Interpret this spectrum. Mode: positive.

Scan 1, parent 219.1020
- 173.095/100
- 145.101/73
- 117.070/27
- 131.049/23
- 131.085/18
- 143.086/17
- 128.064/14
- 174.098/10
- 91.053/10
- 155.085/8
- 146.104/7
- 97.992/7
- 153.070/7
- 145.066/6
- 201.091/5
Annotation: Composition C13H15O3+; not identified further. RT = 4.3 min.
Peak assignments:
  91.053 C7H7+ (C6H8O3 lost)
  117.070 C9H9+ (C4H6O3 lost)
  131.049 C9H7O+ (C4H8O2 lost)
  131.085 C10H11+ (C3H4O3 lost)
  143.086 C11H11+ (C2H4O3 lost)
  145.066 C10H9O+ (C3H6O2 lost)
  145.101 C11H13+ (C2H2O3 lost)
  153.070 C12H9+ (CH6O3 lost)
  155.085 C12H11+ (CH2O2 + H2O lost)
  173.095 C12H13O+ (CH2O2 lost)
  201.091 C13H13O2+ (H2O lost)

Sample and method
Organism: Ceratotherium simum simum
Mass spectrometer: maXis
Preparation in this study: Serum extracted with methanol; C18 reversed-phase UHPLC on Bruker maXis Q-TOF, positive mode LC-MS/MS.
This injection: treatment: digested; material: serum; extract: methanol
Study: SD Zoo - Rhino serum - 2020
